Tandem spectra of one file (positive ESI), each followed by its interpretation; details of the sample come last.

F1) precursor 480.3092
79.055 / 3,
81.070 / 4,
95.086 / 7 [C7H11+],
121.101 / 5 [C9H13+],
123.115 / 5,
134.115 / 3,
155.009 / 9,
163.112 / 5 [C11H15O+],
163.153 / 3,
165.089 / 3,
198.053 / 4,
199.170 / 4,
206.102 / 6,
216.063 / 4,
227.200 / 7,
265.254 / 5 [C18H33O+],
281.250 / 3,
308.292 / 9,
313.273 / 3,
339.289 / 100 [C21H39O3+],
340.297 / 7,
419.255 / 6,
420.253 / 4,
438.804 / 5,
462.301 / 5,
462.340 / 12,
464.330 / 5,
478.794 / 3
Assignment: LPE 18:1, C23H46NO7P, [M+H]+; lysophosphatidylethanolamine by its class-specific fragments. Eluted at 290 s.

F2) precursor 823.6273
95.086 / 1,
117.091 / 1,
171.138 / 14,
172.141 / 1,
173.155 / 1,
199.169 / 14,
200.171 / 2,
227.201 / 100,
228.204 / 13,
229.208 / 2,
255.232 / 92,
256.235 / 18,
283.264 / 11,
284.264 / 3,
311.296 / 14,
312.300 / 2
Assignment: No annotation. Eluted at 512 s.

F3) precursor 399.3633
81.072 / 5,
83.050 / 4 [C5H7O+],
83.087 / 3 [C6H11+],
97.065 / 45 [C6H9O+],
97.103 / 2,
98.066 / 3,
108.090 / 2,
109.065 / 43 [C7H9O+],
109.102 / 3 [C8H13+],
110.070 / 5,
119.084 / 3,
123.078 / 5,
123.116 / 2 [C9H15+],
130.107 / 1,
133.102 / 3 [C10H13+],
156.188 / 2,
161.133 / 2 [C12H17+],
163.120 / 4,
175.148 / 2,
177.157 / 2,
191.174 / 2,
217.165 / 2,
233.192 / 2,
296.263 / 2,
297.256 / 2,
381.352 / 5 [C28H45+],
397.351 / 2,
399.363 / 100 [C28H47O+ (precursor)]
Assignment: Likely formula C28H46O ([M+H]+, ion C28H47O+). Likely class: Steroids and steroid derivatives. Estimated probability 0.92. Eluted at 545 s.
Possible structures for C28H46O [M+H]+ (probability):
30% campest-4-en-3-one, CC(C)C(C)CCC(C)C1CCC2C3CCC4=CC(=O)CCC4(C)C3CCC12C
7% CCC(C)CCCC(C)C1CCC2C3CCC4=CC(=O)CCC4(C)C3CCC12C
4% CCC(CCCC1CCC2C3CCC4=CC(=O)CCC4(C)C3CCC12C)C(C)C
3% CC(C)CCCC(C)C1CCC2C3C(C)CC4=CC(=O)CCC4(C)C3CCC12C
56% something else

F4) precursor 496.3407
86.097 / 8 [C5H12N+],
89.060 / 3,
98.985 / 1,
104.108 / 42 [C5H14NO+],
105.112 / 3,
125.000 / 16 [C2H6O4P+],
133.088 / 1,
155.012 / 2,
166.061 / 2,
184.073 / 75 [C5H15NO4P+],
185.076 / 4,
186.078 / 1,
199.170 / 1,
227.199 / 3,
228.200 / 1,
258.106 / 2,
313.275 / 3,
437.255 / 1,
478.328 / 8,
479.333 / 2,
493.307 / 3,
493.343 / 1,
494.315 / 2,
496.340 / 100 [C24H51NO7P+ (precursor)]
Assignment: lysophosphatidylcholine; LPC 16:0; C24H50NO7P; [M+H]+. Eluted at 290 s.

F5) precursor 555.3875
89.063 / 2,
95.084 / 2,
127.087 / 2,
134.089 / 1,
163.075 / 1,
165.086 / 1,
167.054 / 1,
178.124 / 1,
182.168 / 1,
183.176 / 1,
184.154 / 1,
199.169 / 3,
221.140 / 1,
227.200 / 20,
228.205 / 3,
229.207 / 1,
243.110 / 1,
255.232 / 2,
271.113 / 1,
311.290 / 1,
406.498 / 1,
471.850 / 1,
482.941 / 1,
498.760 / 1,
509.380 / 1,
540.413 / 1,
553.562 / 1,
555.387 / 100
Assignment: Unassigned. Eluted at 454 s.

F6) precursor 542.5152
81.070 / 2,
83.086 / 2,
85.100 / 1,
95.086 / 7 [C7H11+],
97.102 / 3,
109.103 / 3,
123.117 / 1,
137.133 / 1,
210.227 / 1,
240.268 / 5,
241.270 / 1,
252.269 / 17 [C17H34N+],
253.271 / 2,
266.250 / 1,
270.279 / 23 [C17H36NO+],
271.283 / 5,
272.217 / 1,
272.257 / 9,
288.288 / 4,
299.261 / 1,
476.480 / 2,
506.494 / 8 [C33H64NO2+],
507.496 / 2,
523.479 / 1,
524.504 / 100 [C33H66NO3+],
525.504 / 23,
526.513 / 5,
542.517 / 25 [C33H68NO4+ (precursor)]
Assignment: Likely formula C33H67NO4 ([M+H]+, ion C33H68NO4+). Likely class: Sphingolipids. Estimated probability 1.00. Eluted at 520 s.

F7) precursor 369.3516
79.054 / 14 [C6H7+],
81.071 / 53 [C6H9+],
93.069 / 14 [C7H9+],
95.086 / 24 [C7H11+],
97.100 / 12,
105.071 / 10,
109.099 / 26,
119.085 / 27 [C9H11+],
121.102 / 17 [C9H13+],
123.118 / 10 [C9H15+],
133.102 / 11 [C10H13+],
135.116 / 21,
145.100 / 9,
147.117 / 53 [C11H15+],
148.119 / 7,
149.132 / 27 [C11H17+],
161.132 / 37 [C12H17+],
162.135 / 11,
187.145 / 9,
201.165 / 9,
203.179 / 8 [C15H23+],
215.183 / 17,
247.246 / 8,
257.230 / 7,
259.239 / 9,
261.259 / 8,
285.261 / 9,
369.350 / 100 [C27H45+ (precursor)]
Assignment: Composition C27H45+; not identified further. Likely class: Steroids and steroid derivatives. Estimated probability 0.99. Eluted at 550 s.
Possible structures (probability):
22% Cholesterol, CC(C)CCCC(C)C1CCC2C3CC=C4CC(O)CCC4(C)C3CCC12C as [M+H-H2O]+
6% Cholesta-3,5-diene, CC(C)CCCC(C)C1CCC2C3CC=C4C=CCCC4(C)C3CCC12C as [M+H]+
5% Allocholesterol, CC(C)CCCC(C)C1CCC2C3CCC4=CC(O)CCC4(C)C3CCC12C as [M+H-H2O]+
5% CC(C)CCCC(C)C1CCC2(C)C1CCC1C2CC=C2CC(O)CCC21C as [M+H-H2O]+
62% something else

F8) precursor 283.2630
81.069 / 32 [C6H9+],
83.087 / 63,
85.103 / 58,
93.069 / 27,
95.086 / 49 [C7H11+],
97.064 / 23,
97.102 / 50 [C7H13+],
101.059 / 21 [C5H9O2+],
107.085 / 42 [C8H11+],
111.080 / 24 [C7H11O+],
111.118 / 39 [C8H15+],
113.132 / 19 [C8H17+],
121.103 / 32,
125.095 / 31 [C8H13O+],
135.118 / 65 [C10H15+],
139.112 / 63 [C9H15O+],
143.106 / 24 [C8H15O2+],
149.132 / 55 [C11H17+],
153.127 / 26 [C10H17O+],
163.149 / 54,
167.145 / 25,
177.163 / 28,
181.159 / 23 [C12H21O+],
195.176 / 31,
205.196 / 18,
223.209 / 30,
247.242 / 83 [C18H31+],
265.253 / 100 [C18H33O+]
Assignment: Composition C18H35O2+; not identified further. Estimated probability 1.00. Eluted at 319 s.

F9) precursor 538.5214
79.053 / 1,
82.063 / 2,
95.086 / 4 [C7H11+],
98.068 / 1,
109.104 / 2,
111.118 / 1,
211.205 / 2,
236.231 / 3,
237.221 / 1,
237.241 / 1,
247.240 / 1,
252.267 / 4,
253.275 / 2,
255.222 / 1,
255.244 / 2,
256.263 / 2,
264.269 / 100 [C18H34N+],
265.267 / 9,
282.279 / 12 [C18H36NO+],
283.288 / 5,
490.486 / 1,
502.492 / 4,
503.491 / 2,
504.496 / 1,
520.508 / 27 [C34H66NO2+],
521.510 / 8,
522.526 / 2,
538.515 / 2 [C34H68NO3+ (precursor)]
Assignment: Lipid: Cer 18:1;O2/16:0 (C34H67NO3, [M+H]+). Double-bond positions are not determined. Eluted at 551 s.

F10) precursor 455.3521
93.071 / 16 [C7H9+],
95.087 / 32 [C7H11+],
105.070 / 12 [C8H9+],
107.084 / 17,
119.087 / 30 [C9H11+],
121.103 / 26,
131.085 / 18 [C10H11+],
133.098 / 13,
145.101 / 38 [C11H13+],
147.117 / 19 [C11H15+],
149.133 / 21 [C11H17+],
151.148 / 10 [C11H19+],
159.119 / 23,
161.134 / 15 [C12H17+],
162.137 / 10,
171.117 / 11 [C13H15+],
175.148 / 13 [C13H19+],
187.147 / 19,
189.170 / 23,
191.179 / 100 [C14H23+],
201.163 / 20 [C15H21+],
202.164 / 10,
203.178 / 25,
233.154 / 12 [C15H21O2+],
247.165 / 40,
437.342 / 26 [C30H45O2+],
453.321 / 23,
455.350 / 73 [C30H47O3+ (precursor)]
Assignment: Composition C30H47O3+; not identified further. Estimated probability 1.00. Eluted at 323 s.
Possible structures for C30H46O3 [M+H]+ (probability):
10% 3-Hydroxy-11-ursen-28,13-olide, CC1CCC23CCC4(C)C5(C)CCC6C(C)(C)C(O)CCC6(C)C5C=CC4(OC2=O)C3C1C
90% something else

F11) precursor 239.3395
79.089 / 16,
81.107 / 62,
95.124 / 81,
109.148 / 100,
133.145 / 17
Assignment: Unassigned. Eluted at 404 s.

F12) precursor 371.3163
83.049 / 5,
101.060 / 30 [C5H9O2+],
111.044 / 19 [C6H7O2+],
113.132 / 3,
129.055 / 100 [C6H9O3+],
130.058 / 5,
147.066 / 51 [C6H11O4+],
148.069 / 1,
241.182 / 2,
311.296 / 1,
369.350 / 1
Assignment: C22H42O4, seen as [M+H]+. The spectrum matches Di(2-ethylhexyl) adipate, C(CCC)C(CC)COC(=O)CCCCC(=O)OCC(CC)CCCC (MSI level 2). (Lipids and lipid-like molecules > Fatty Acyls). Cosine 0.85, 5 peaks. Eluted at 450 s.

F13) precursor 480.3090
91.055 / 13 [C7H7+],
95.051 / 11,
95.084 / 24,
98.985 / 14 [H4O4P+],
124.081 / 20,
133.085 / 27 [C6H13O3+],
146.092 / 11,
149.097 / 13 [C10H13O+],
163.028 / 11,
163.112 / 11 [C11H15O+],
166.092 / 15,
173.022 / 13 [C3H10O6P+],
173.097 / 12 [C12H13O+],
179.129 / 11 [C8H19O4+],
199.167 / 23,
200.168 / 10,
227.201 / 49 [C14H27O2+],
308.294 / 57,
339.290 / 100 [C21H39O3+],
340.292 / 19,
419.247 / 12,
420.252 / 11 [C20H39NO6P+],
426.339 / 11,
444.327 / 17,
462.302 / 10,
462.353 / 28,
477.076 / 10,
478.322 / 10
Assignment: Fragments are those of a lysophosphatidylethanolamine. Mass fits LPE 18:1, C23H46NO7P, as [M+H]+. Eluted at 291 s.

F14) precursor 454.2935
95.085 / 8 [C7H11+],
105.069 / 7 [C8H9+],
107.087 / 5,
119.086 / 13 [C9H11+],
121.102 / 11 [C9H13+],
133.100 / 7,
135.116 / 6,
145.101 / 4,
147.116 / 4,
149.096 / 10 [C10H13O+],
157.100 / 5,
161.095 / 4,
161.133 / 4 [C12H17+],
163.147 / 8 [C12H19+],
175.148 / 14 [C13H19+],
177.166 / 4,
216.062 / 8 [C5H15NO6P+],
217.158 / 5 [C15H21O+],
221.150 / 4,
227.183 / 4,
271.205 / 7 [C19H27O+],
282.280 / 12,
313.274 / 100 [C19H37O3+],
314.278 / 17,
317.209 / 8,
393.243 / 12,
393.324 / 4,
454.298 / 8 [C21H45NO7P+ (precursor)]
Assignment: lysophosphatidylethanolamine; LPE 16:0; C21H44NO7P; [M+H]+. Branching and the place of the chain on the backbone are not determined. Eluted at 282 s.

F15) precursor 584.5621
81.071 / 9,
83.086 / 7 [C6H11+],
95.086 / 12 [C7H11+],
109.101 / 7 [C8H13+],
125.133 / 3,
156.099 / 4,
167.141 / 3,
173.133 / 3,
268.267 / 6,
268.299 / 7 [C18H38N+],
280.302 / 23,
281.302 / 14,
286.273 / 8,
296.294 / 3,
298.310 / 32 [C19H40NO+],
299.313 / 10,
316.324 / 6,
322.314 / 3,
324.296 / 4,
340.321 / 5 [C21H42NO2+],
524.507 / 7,
548.543 / 18,
549.548 / 8,
566.553 / 100 [C36H72NO3+],
567.553 / 32,
568.562 / 7,
581.474 / 4,
584.561 / 58 [C36H74NO4+ (precursor)]
Assignment: Likely formula C36H73NO4 ([M+H]+, ion C36H74NO4+). Likely class: Sphingolipids. Estimated probability 0.97. Eluted at 548 s.

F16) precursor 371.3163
83.049 / 13 [C5H7O+],
84.053 / 3,
91.058 / 2,
95.085 / 2,
101.060 / 46 [C5H9O2+],
102.065 / 2,
109.059 / 2,
111.044 / 37 [C6H7O2+],
111.114 / 2,
113.134 / 3,
118.998 / 2,
121.104 / 3,
123.000 / 2,
129.055 / 100 [C6H9O3+],
130.059 / 3,
133.086 / 2,
135.121 / 2,
147.065 / 53 [C6H11O4+],
147.120 / 3,
148.079 / 2,
149.068 / 2,
203.173 / 3,
241.175 / 2,
249.115 / 3,
260.190 / 2,
299.272 / 2,
311.298 / 2,
369.351 / 2
Assignment: Level 3: C22H42O4 | [M+H]+ | Di(2-ethylhexyl) adipate or isomer | CCCCC(CC)COC(=O)CCCCC(=O)OCC(CC)CCCC. (Lipids and lipid-like molecules > Fatty Acyls). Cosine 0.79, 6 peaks. Eluted at 453 s.

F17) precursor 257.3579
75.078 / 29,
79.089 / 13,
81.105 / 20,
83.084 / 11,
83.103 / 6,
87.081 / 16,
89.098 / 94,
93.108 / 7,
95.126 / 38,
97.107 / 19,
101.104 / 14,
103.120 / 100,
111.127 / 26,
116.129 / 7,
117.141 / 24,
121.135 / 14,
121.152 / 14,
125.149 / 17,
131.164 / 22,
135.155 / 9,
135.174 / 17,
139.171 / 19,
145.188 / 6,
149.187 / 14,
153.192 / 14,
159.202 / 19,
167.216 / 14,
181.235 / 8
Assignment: No confident match or formula. Eluted at 404 s.

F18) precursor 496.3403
81.071 / 1,
84.085 / 2,
85.103 / 2,
86.097 / 18 [C5H12N+],
89.061 / 3,
95.088 / 2,
98.984 / 2,
104.107 / 44 [C5H14NO+],
117.999 / 1,
123.115 / 2,
125.000 / 29 [C2H6O4P+],
163.017 / 1,
166.062 / 2,
172.792 / 1,
173.998 / 1,
184.073 / 95 [C5H15NO4P+],
185.076 / 10,
199.168 / 2,
224.153 / 2,
258.109 / 3,
283.264 / 2,
313.271 / 5,
314.287 / 3,
460.314 / 2,
478.332 / 7,
493.313 / 6,
494.323 / 3,
496.341 / 100 [C24H51NO7P+ (precursor)]
Assignment: lysophosphatidylcholine; LPC 16:0; C24H50NO7P; [M+H]+. Eluted at 290 s.

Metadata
Species: Homo sapiens
Acquired on: maXis
Material: feces (swab extract)
Extract: 90% ethanol
Data set: AMG 500 09202016
Repository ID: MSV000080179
